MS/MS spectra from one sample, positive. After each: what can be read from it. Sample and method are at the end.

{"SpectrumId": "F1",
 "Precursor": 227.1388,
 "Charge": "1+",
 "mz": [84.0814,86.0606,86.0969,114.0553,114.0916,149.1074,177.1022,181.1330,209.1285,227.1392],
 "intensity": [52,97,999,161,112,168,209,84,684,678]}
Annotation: Likely formula C11H18N2O3 ([M+H]+, ion C11H19N2O3+). Likely class: Carboxylic acids and derivatives. Estimated probability 0.93. Observed at 5.5 min.
Structure candidates for C11H18N2O3 [M+H]+, most likely first: CC(C)CC1NC(=O)C2C(O)CCN2C1=O (0.07); cyclo(L-Leu-L-4-Hyp), CC(C)CC1NC(=O)C2CC(O)CN2C1=O (0.06); CC(C)CC1N=C(O)C2CCC(O)N2C1=O (0.04); none of these (0.83)
Annotated peaks: 84.0814: C5H10N+ (loss of C6H9NO3); 86.0606: C4H8NO+ (loss of C7H11NO2); 86.0969: C5H12N+ (loss of C6H7NO3); 114.0553: C5H8NO2+ (loss of C6H11NO); 114.0916: C6H12NO+ (loss of C5H7NO2); 149.1074: C9H13N2+ (loss of C2H6O3); 177.1022: C10H13N2O+ (loss of CH6O2); 209.1285: C11H17N2O2+ (loss of H2O); 227.1392: C11H19N2O3+ (precursor)

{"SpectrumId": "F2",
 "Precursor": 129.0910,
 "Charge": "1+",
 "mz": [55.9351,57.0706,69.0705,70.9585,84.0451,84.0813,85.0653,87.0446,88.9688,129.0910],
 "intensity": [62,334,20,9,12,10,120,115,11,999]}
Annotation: Composition C7H13O2+; not identified further. Estimated probability 0.99. Observed at 5.5 min.
Structure candidates for C7H14O3 [M+H-H2O]+, most likely first: 2-hydroxyethyl 3-methylbutanoate, CC(C)CC(=O)OCCO (0.18); none of these (0.82)
Annotated peaks: 57.0706: C4H9+ (loss of C3H4O2); 69.0705: C5H9+ (loss of C2H4O2); 85.0653: C5H9O+ (loss of C2H4O); 87.0446: C4H7O2+ (loss of C3H6); 129.0910: C7H13O2+ (precursor)

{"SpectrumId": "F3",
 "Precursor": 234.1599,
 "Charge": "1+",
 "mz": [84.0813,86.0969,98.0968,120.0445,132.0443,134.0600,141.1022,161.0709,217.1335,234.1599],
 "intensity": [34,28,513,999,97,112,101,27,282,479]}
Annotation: Likely formula C13H19N3O ([M+H]+, ion C13H20N3O+). Estimated probability 0.92. Observed at 5.5 min.
Annotated peaks: 98.0968: C6H12N+ (loss of C7H8N2O); 120.0445: C7H6NO+ (loss of C6H14N2); 132.0443: C8H6NO+ (loss of C5H14N2); 134.0600: C8H8NO+ (loss of C5H12N2); 141.1022: C7H13N2O+ (loss of C6H7N); 217.1335: C13H17N2O+ (loss of NH3); 234.1599: C13H20N3O+ (precursor)

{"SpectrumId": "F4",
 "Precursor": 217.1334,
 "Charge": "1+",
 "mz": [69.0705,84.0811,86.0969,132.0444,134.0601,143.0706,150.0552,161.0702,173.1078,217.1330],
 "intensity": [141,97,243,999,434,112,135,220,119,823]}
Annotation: Composition C13H17N2O+; not identified further. Estimated probability 0.95. Observed at 5.5 min.
Annotated peaks: 69.0705: C5H9+ (loss of C8H8N2O); 84.0811: C5H10N+ (loss of C8H7NO); 86.0969: C5H12N+ (loss of C8H5NO); 132.0444: C8H6NO+ (loss of C5H11N); 134.0601: C8H8NO+ (loss of C5H9N); 173.1078: C11H13N2+ (loss of C2H4O); 217.1330: C13H17N2O+ (precursor)

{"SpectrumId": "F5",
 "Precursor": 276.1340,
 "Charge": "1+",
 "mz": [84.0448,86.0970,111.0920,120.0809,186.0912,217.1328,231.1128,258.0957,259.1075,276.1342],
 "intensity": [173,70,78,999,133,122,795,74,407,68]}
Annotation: Composition C14H18N3O3+; not identified further. Likely class: Carboxylic acids and derivatives. Estimated probability 1.00. Observed at 5.6 min.
Structure candidates for C14H17N3O3 [M+H]+, most likely first: Cyclo(S-Phe-S-Gln), NC(=O)CCC1NC(=O)C(Cc2ccccc2)NC1=O (0.30); none of these (0.70)
Annotated peaks: 84.0448: C4H6NO+ (loss of C10H12N2O2); 86.0970: C5H12N+ (loss of C9H6N2O3); 111.0920: C6H11N2+ (loss of C8H7NO3); 120.0809: C8H10N+ (loss of C6H8N2O3); 186.0912: C12H12NO+ (loss of C2H6N2O2); 231.1128: C13H15N2O2+ (loss of CH3NO); 276.1342: C14H18N3O3+ (precursor)

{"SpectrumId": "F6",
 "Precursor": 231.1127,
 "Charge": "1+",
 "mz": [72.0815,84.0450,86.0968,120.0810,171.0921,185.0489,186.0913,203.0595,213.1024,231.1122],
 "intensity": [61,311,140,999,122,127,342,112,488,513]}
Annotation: Composition C13H15N2O2+; not identified further. Estimated probability 0.98. Observed at 5.6 min.
Annotated peaks: 72.0815: C4H10N+ (loss of C9H5NO2); 84.0450: C4H6NO+ (loss of C9H9NO); 120.0810: C8H10N+ (loss of C5H5NO2); 171.0921: C11H11N2+ (loss of C2H4O2); 186.0913: C12H12NO+ (loss of CH3NO); 213.1024: C13H13N2O+ (loss of H2O); 231.1122: C13H15N2O2+ (precursor)

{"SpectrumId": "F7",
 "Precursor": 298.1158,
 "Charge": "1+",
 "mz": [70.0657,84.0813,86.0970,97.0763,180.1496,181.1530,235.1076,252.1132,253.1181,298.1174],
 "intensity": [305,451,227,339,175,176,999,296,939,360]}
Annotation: Composition C14H17N3NaO3+; not identified further. Likely class: Carboxylic acids and derivatives. This ion alone may not settle the call. Estimated probability 0.98. Observed at 5.6 min.
Annotated peaks: 70.0657: C4H8N+; 84.0813: C5H10N+; 86.0970: C5H12N+; 97.0763: C5H9N2+; 235.1076: C12H15N2O3+ (loss of C2H2NNa); 298.1174: C14H17N3NaO3+ (precursor)

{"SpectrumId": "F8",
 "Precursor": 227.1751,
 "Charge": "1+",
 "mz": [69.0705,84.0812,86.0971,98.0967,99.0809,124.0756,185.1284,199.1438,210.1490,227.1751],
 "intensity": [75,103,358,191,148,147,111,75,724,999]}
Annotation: Composition C12H23N2O2+; not identified further. Estimated probability 0.98. Observed at 5.6 min.
Annotated peaks: 69.0705: C5H9+ (loss of C7H14N2O2); 84.0812: C5H10N+ (loss of C7H13NO2); 86.0971: C5H12N+ (loss of C7H11NO2); 98.0967: C6H12N+ (loss of C6H11NO2); 99.0809: C6H11O+ (loss of C6H12N2O); 124.0756: C7H10NO+ (loss of C5H13NO); 185.1284: C9H17N2O2+ (loss of C3H6); 199.1438: C10H19N2O2+ (loss of C2H4); 210.1490: C12H20NO2+ (loss of NH3); 227.1751: C12H23N2O2+ (precursor)

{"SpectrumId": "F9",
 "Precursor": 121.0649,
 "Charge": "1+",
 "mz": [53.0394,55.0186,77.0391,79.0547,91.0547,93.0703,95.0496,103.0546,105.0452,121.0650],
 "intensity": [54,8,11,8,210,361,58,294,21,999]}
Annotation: Composition C8H9O+; not identified further. Possibly formed in the source. Estimated probability 1.00. Observed at 5.6 min.
Annotated peaks: 53.0394: C4H5+ (loss of C4H4O); 91.0547: C7H7+ (loss of CH2O); 93.0703: C7H9+ (loss of CO); 95.0496: C6H7O+ (loss of C2H2); 103.0546: C8H7+ (loss of H2O); 121.0650: C8H9O+ (precursor)

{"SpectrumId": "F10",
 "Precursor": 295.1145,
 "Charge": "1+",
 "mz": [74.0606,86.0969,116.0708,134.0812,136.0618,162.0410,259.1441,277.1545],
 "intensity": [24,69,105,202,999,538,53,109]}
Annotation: Likely formula C11H14N6O4 ([M+H]+, ion C11H15N6O4+). Estimated probability 0.99. Observed at 5.6 min.
Structure candidates for C11H14N6O4 [M+H]+, most likely first: COC(=O)C(NC(=O)Nc1ncnc2nc[nH]c12)C(C)O (in silico) (0.21); none of these (0.79)
Annotated peaks: 86.0969: C5H12N+; 116.0708: C5H10NO2+ (loss of C6H5N5O2); 134.0812: C5H12NO3+ (loss of C6H3N5O); 162.0410: C6H4N5O+ (loss of C5H11NO3)

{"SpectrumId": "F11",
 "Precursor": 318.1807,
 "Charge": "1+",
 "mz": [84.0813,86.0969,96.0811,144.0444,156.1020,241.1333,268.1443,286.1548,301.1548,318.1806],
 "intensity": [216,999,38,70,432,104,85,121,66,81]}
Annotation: Likely formula C17H23N3O3 ([M+H]+, ion C17H24N3O3+). Estimated probability 0.83. Observed at 5.6 min.
Annotated peaks: 84.0813: C5H10N+; 86.0969: C5H12N+; 144.0444: C9H6NO+ (loss of C8H18N2O2); 156.1020: C8H14NO2+ (loss of C9H10N2O); 241.1333: C15H17N2O+ (loss of C2H7NO2); 268.1443: C16H18N3O+ (loss of CH6O2); 301.1548: C17H21N2O3+ (loss of NH3); 318.1806: C17H24N3O3+ (precursor)

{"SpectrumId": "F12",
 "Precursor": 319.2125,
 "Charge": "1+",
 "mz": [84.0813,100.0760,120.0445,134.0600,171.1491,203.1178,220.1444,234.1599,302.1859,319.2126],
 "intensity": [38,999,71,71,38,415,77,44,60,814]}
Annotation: Composition C17H27N4O2+; not identified further. This ion alone may not settle the call. Estimated probability 0.95. Observed at 5.6 min.
Annotated peaks: 100.0760: C5H10NO+; 120.0445: C7H6NO+ (loss of C10H21N3O); 134.0600: C8H8NO+ (loss of C9H19N3O); 203.1178: C12H15N2O+ (loss of C5H12N2O); 220.1444: C12H18N3O+ (loss of C5H9NO); 234.1599: C13H20N3O+ (loss of C4H7NO); 319.2126: C17H27N4O2+ (precursor)

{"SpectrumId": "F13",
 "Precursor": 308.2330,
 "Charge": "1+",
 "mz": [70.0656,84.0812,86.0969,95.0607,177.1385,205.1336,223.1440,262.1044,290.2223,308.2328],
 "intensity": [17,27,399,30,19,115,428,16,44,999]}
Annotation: Composition C17H30N3O2+; not identified further. Estimated probability 0.97. Observed at 5.7 min.
Annotated peaks: 84.0812: C5H10N+; 86.0969: C5H12N+; 95.0607: C5H7N2+; 177.1385: C11H17N2+ (loss of C6H13NO2); 205.1336: C12H17N2O+ (loss of C5H13NO); 223.1440: C12H19N2O2+ (loss of C5H11N); 308.2328: C17H30N3O2+ (precursor)

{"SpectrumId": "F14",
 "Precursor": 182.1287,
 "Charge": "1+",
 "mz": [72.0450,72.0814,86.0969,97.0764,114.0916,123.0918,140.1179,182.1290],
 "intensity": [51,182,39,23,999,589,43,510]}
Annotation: Composition C9H16N3O+; not identified further. Estimated probability 1.00. Observed at 5.7 min.
Annotated peaks: 72.0450: C3H6NO+ (loss of C6H10N2); 72.0814: C4H10N+ (loss of C5H6N2O); 114.0916: C6H12NO+ (loss of C3H4N2); 123.0918: C7H11N2+ (loss of C2H5NO); 140.1179: C7H14N3+ (loss of C2H2O); 182.1290: C9H16N3O+ (precursor)

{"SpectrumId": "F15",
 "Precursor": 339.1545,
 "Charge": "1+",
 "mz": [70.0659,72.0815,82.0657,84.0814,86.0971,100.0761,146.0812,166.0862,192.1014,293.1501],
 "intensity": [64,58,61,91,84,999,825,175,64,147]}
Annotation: Likely formula C16H22N2O6 ([M+H]+, ion C16H23N2O6+). Likely class: Carboxylic acids and derivatives. Estimated probability 0.97. Observed at 5.7 min.
Annotated peaks: 70.0659: C4H8N+; 72.0815: C4H10N+; 82.0657: C5H8N+; 84.0814: C5H10N+; 86.0971: C5H12N+; 100.0761: C5H10NO+; 146.0812: C6H12NO3+ (loss of C10H11NO3); 166.0862: C9H12NO2+ (loss of C7H11NO4); 293.1501: C15H21N2O4+ (loss of CH2O2)

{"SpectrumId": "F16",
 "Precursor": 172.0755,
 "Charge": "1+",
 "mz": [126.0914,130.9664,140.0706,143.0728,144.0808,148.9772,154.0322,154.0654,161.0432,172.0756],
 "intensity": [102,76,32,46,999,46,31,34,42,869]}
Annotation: Composition C11H10NO+; not identified further. Estimated probability 0.93. Observed at 5.7 min.
Annotated peaks: 144.0808: C10H10N+ (loss of CO); 172.0756: C11H10NO+ (precursor)

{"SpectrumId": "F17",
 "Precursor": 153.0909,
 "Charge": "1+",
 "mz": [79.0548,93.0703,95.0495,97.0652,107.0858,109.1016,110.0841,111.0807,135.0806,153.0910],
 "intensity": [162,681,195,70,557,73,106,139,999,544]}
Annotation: Composition C9H13O2+; not identified further. Estimated probability 1.00. Observed at 5.7 min.
Annotated peaks: 79.0548: C6H7+ (loss of C3H6O2); 93.0703: C7H9+ (loss of C2H4O2); 95.0495: C6H7O+ (loss of C3H6O); 97.0652: C6H9O+ (loss of C3H4O); 107.0858: C8H11+ (loss of CH2O2); 109.1016: C8H13+ (loss of CO2); 111.0807: C7H11O+ (loss of C2H2O); 135.0806: C9H11O+ (loss of H2O); 153.0910: C9H13O2+ (precursor)

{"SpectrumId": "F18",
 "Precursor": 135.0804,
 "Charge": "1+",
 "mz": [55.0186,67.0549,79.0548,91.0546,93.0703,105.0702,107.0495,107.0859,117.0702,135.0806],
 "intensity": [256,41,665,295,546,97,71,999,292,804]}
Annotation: Composition C9H11O+; not identified further. Estimated probability 1.00. Possibly an in-source product of F17. Observed at 5.7 min.
Annotated peaks: 55.0186: C3H3O+ (loss of C6H8); 67.0549: C5H7+ (loss of C4H4O); 79.0548: C6H7+ (loss of C3H4O); 91.0546: C7H7+ (loss of C2H4O); 93.0703: C7H9+ (loss of C2H2O); 105.0702: C8H9+ (loss of CH2O); 107.0495: C7H7O+ (loss of C2H4); 107.0859: C8H11+ (loss of CO); 117.0702: C9H9+ (loss of H2O); 135.0806: C9H11O+ (precursor)

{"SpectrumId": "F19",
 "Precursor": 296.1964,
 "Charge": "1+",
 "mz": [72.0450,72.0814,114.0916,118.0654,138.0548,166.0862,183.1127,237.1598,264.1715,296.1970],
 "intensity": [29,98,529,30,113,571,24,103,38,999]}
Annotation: Composition C15H26N3O3+; not identified further. Estimated probability 0.99. Observed at 5.7 min.
Annotated peaks: 72.0450: C3H6NO+; 72.0814: C4H10N+; 114.0916: C6H12NO+ (loss of C9H14N2O2); 118.0654: C8H8N+ (loss of C7H18N2O3); 138.0548: C7H8NO2+ (loss of C8H18N2O); 166.0862: C9H12NO2+ (loss of C6H14N2O); 183.1127: C9H15N2O2+ (loss of C6H11NO); 237.1598: C13H21N2O2+ (loss of C2H5NO); 264.1715: C14H22N3O2+ (loss of CH4O); 296.1970: C15H26N3O3+ (precursor)

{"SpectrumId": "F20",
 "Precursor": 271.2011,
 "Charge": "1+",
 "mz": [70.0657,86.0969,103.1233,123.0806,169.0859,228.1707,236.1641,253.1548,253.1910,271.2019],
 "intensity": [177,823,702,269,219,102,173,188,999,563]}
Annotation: Likely formula C14H26N2O3 ([M+H]+, ion C14H27N2O3+). Estimated probability 0.95. Observed at 5.7 min.
Structure candidates for C14H26N2O3 [M+H]+, most likely first: NCCCCCNC(=O)CC1(CC(=O)O)CCCC1 (0.13); none of these (0.87)
Annotated peaks: 70.0657: C4H8N+; 86.0969: C5H12N+ (loss of C9H15NO3); 103.1233: C5H15N2+ (loss of C9H12O3); 123.0806: C8H11O+ (loss of C6H16N2O2); 169.0859: C9H13O3+ (loss of C5H14N2); 253.1910: C14H25N2O2+ (loss of H2O); 271.2019: C14H27N2O3+ (precursor)

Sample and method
Organism or sample type: Caenorhabditis elegans
Mass spectrometer: Q Exactive HF
Study design: Comparative metabolomics of C. elegans mutants lacking lysosome-related organelles (glo-1) or carboxylesterases (cest genes) against wild type, to find which modular ascarosides and glucosides depend on them. Worm body (endo) and spent medium (exo) extracts were analysed.
Sample: method: MS2 acquisition: top5; genotype: wild type (N2); material: spent medium (exo-metabolome)
Data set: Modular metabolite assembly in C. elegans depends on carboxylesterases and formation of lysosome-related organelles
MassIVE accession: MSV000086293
